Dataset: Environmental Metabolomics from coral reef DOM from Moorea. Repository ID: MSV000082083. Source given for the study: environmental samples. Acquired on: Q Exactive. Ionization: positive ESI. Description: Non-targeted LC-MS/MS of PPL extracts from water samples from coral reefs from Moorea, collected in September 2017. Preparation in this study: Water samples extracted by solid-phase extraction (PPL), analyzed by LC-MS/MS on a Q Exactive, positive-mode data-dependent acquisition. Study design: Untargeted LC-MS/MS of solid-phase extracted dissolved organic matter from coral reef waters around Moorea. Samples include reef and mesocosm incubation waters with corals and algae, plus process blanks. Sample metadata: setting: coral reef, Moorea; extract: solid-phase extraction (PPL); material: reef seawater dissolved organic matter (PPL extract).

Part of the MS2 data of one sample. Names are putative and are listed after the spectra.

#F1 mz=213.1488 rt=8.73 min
81.0701 59 C6H9+ loss of C6H12O3
83.0857 78 C6H11+ loss of C6H10O3
94.0652 73
95.0856 52 C7H11+ loss of C5H10O3
107.0858 54 C8H11+ loss of C4H10O3
109.0649 76 C7H9O+ loss of C5H12O2
111.0805 55 C7H11O+ loss of C5H10O2
121.1012 56 C9H13+ loss of C3H8O3
127.0754 999 C7H11O2+ loss of C5H10O
135.1169 86 C10H15+ loss of C2H6O3
139.0391 73
139.0755 127 C8H11O2+ loss of C4H10O
195.1381 534 C12H19O2+ loss of H2O
213.1485 139 precursor
#F2 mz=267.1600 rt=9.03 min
119.0857 78 C9H11+ loss of C6H12O4
121.1013 83 C9H13+ loss of C6H10O4
133.1013 71 C10H13+ loss of C5H10O4
142.1228 82
147.1171 92 C11H15+ loss of C4H8O4
161.1328 151 C12H17+ loss of C3H6O4
175.1119 82 C12H15O+ loss of C3H8O3
189.1276 264 C13H17O+ loss of C2H6O3
207.1382 538 C13H19O2+ loss of C2H4O2
217.1228 131 C14H17O2+ loss of CH6O2
235.1332 999 C14H19O3+ loss of CH4O
249.1483 65 C15H21O3+ loss of H2O
253.1437 72
267.1594 245 precursor
#F3 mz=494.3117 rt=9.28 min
81.0700 47 C6H9+
84.0446 168 C4H6NO+
101.0599 52 C5H9O2+
115.0867 96
116.0707 284 C5H10NO2+
119.0857 49 C9H11+
124.0758 57 C7H10NO+
142.0865 50 C7H12NO2+
143.0705 46 C7H11O3+
156.1023 78 C8H14NO2+
248.1646 140 C15H22NO2+
444.2753 65 C26H38NO5+ loss of CH6O2
476.3012 912 C27H42NO6+ loss of H2O
494.3114 999 precursor
#F4 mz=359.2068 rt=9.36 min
111.0077 45 C5H3O3+
119.0855 22
129.0183 999 C5H5O4+
139.0027 395
157.0134 846 C6H5O5+
175.0237 30
183.0654 141 C9H11O4+ loss of C9H20O3
185.0810 500 C9H13O4+ loss of C9H18O3
211.0603 52
213.0757 112 C10H13O5+ loss of C8H18O2
257.1366 30
267.1200 31
299.2000 27
341.1971 168 C18H29O6+ loss of H2O
#F5 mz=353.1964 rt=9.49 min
183.1169 208 C14H15+ loss of C5H14O6
197.1327 375
201.0914 307
201.1277 222 C14H17O+ loss of C5H12O5
215.1434 572 C15H19O+ loss of C4H10O5
225.1278 284 C16H17O+ loss of C3H12O5
243.1382 999 C16H19O2+ loss of C3H10O4
257.1539 286 C17H21O2+ loss of C2H8O4
261.1488 338 C16H21O3+ loss of C3H8O3
271.1331 272 C17H19O3+ loss of C2H10O3
275.1642 686 C17H23O3+ loss of C2H6O3
289.1435 703 C17H21O4+ loss of C2H8O2
303.1587 528 C18H23O4+ loss of CH6O2
321.1700 396 C18H25O5+ loss of CH4O
#F6 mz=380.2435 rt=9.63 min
105.0700 118 C8H9+
119.0856 82 C9H11+
133.1013 73 C10H13+
145.1013 100 C11H13+
177.0912 110 C11H13O2+
217.1227 84 C14H17O2+ loss of C7H17NO3
267.1743 139 C19H23O+ loss of C2H11NO4
285.1846 228 C19H25O2+ loss of C2H9NO3
295.1691 158 C20H23O2+ loss of CH11NO3
313.1796 999 C20H25O3+ loss of CH9NO2
331.1903 242 C20H27O4+ loss of CH7NO
345.2065 222 C21H29O4+ loss of H2O + NH3
362.2849 67
363.2171 79 C21H31O5+ loss of NH3
#F7 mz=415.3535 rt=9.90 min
107.0857 72 C8H11+
109.1014 64 C8H13+
115.0867 999 C5H11N2O+
119.0856 62 C9H11+
130.0864 249 C6H12NO2+
228.1471 66
256.1422 63
274.1523 95
306.1773 71
312.2900 108 C19H38NO2+ loss of C4H9NO2
365.3166 118 C22H41N2O2+ loss of CH6O2
383.3265 141 C22H43N2O3+ loss of CH4O
397.3422 242 C23H45N2O3+ loss of H2O
398.3271 119 C23H44NO4+ loss of NH3
#F8 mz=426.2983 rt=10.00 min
75.0444 345 C3H7O2+
85.1014 318 C6H13+
89.0599 999 C4H9O2+
98.9843 218 H4O4P+
133.0861 480 C6H13O3+
142.0265 52 C2H9NO4P+
155.0106 100 C3H8O5P+
173.0213 94 C3H10O6P+
177.1124 125
215.2008 90 C13H27O2+
283.1753 98
285.2789 174 C18H37O2+ loss of C2H8NO4P
383.2562 301 C18H40O6P+ loss of C2H5N
409.3161 171
#F9 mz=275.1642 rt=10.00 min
105.0701 687 C8H9+ loss of C9H14O3
119.0857 587 C9H11+ loss of C8H12O3
145.1014 514 C11H13+ loss of C6H10O3
147.1170 554 C11H15+ loss of C6H8O3
159.1172 516 C12H15+ loss of C5H8O3
183.1172 447 C14H15+ loss of C3H8O3
197.1328 551 C15H17+ loss of C2H6O3
201.1640 606 C15H21+ loss of C2H2O3
215.1435 476 C15H19O+ loss of C2H4O2
229.1591 704 C16H21O+ loss of CH2O2
243.1387 449
257.1537 480 C17H21O2+ loss of H2O
257.1899 591
275.1640 999 precursor
#F10 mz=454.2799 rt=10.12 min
109.1013 999 C8H13+
157.1014 103 C12H13+
169.1012 98 C13H13+
199.1482 125 C15H19+
209.1326 260 C16H17+
211.1483 154 C16H19+
215.1069 115 C14H15O2+
267.1743 223
282.2789 233 C18H36NO+ loss of C6H4O6
285.1847 170
287.1640 148
313.1795 178
313.2734 349 C19H37O3+ loss of C5H3NO4
345.2062 148 C21H29O4+ loss of C3H11NO3
#F11 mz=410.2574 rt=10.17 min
138.0220 559 C3H8NO3S+
156.0326 999 C3H10NO4S+
392.2475 85 C19H38NO5S+ loss of H2O
392.3284 24
410.2573 23 precursor
#F12 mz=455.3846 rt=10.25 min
97.0761 57 C5H9N2+
113.0710 30
115.0867 999 C5H11N2O+
129.1024 32
130.0864 232 C6H12NO2+
147.1129 38
172.0970 52 C8H14NO3+
387.3376 30
405.3481 98 C25H45N2O2+ loss of CH6O2
420.3472 42 C26H46NO3+ loss of H2O + NH3
423.3585 111 C25H47N2O3+ loss of CH4O
437.3740 177 C26H49N2O3+ loss of H2O
438.3579 85 C26H48NO4+ loss of NH3
455.3845 267 precursor

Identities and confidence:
F1 (213.1488): Ion formula C12H21O3+; adduct and structure open.
F2 (267.1600): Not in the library, but it fragments like Methyl jasmonate (CCC=CCC1C(=O)CCC1CC(=O)OC) offset by +42.0106 = +C2H2O. Ion C15H23O4+, neutral C15H22O4. Treat the relationship as a lead only.
F3 (494.3117): Ion formula C27H44NO7+; adduct and structure open. (p = 1.00)
F4 (359.2068): Ion formula C18H31O7+; adduct and structure open. Class: Carboxylic acids and derivatives. (p = 1.00)
F5 (353.1964): C19H29O6+; most likely C19H28O6 as [M+H]+. No structure assigned. (p = 0.98)
F6 (380.2435): C21H34NO5+; most likely C21H30O5 as [M+NH4]+. No structure assigned. (p = 0.99)
F7 (415.3535): Formula C23H46N2O4 ([M+H]+), rings plus double bonds: 2. No structure assigned.
F8 (426.2983): Ion formula C20H45NO6P+; adduct and structure open. Class: Glycerophospholipids.
F9 (275.1642): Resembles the [M+H-H2O]+ spectrum of 7-hydroxy-1,4a-dimethyl-9-oxo-7-propan-2-yl-2,3,4,4b,5,6,10,10a-octahydrophenanthrene-1-carboxylic acid (CC(C)C1(O)C=C2C(=O)CC3C(C)(C(=O)O)CCCC3(C)C2CC1, m/z 317.2111); the precursor differs by -C3H6. Ion formula C17H23O3+. Treat the relationship as a lead only.
F10 (454.2799): Ion formula C24H40NO7+; adduct and structure open.
F11 (410.2574): C19H40NO6S+; most likely C19H39NO6S as [M+H]+. No structure assigned. (p = 0.81)
F12 (455.3846): C26H51N2O4+; most likely C26H50N2O4 as [M+H]+. No structure assigned. Class: Carboxylic acids and derivatives.
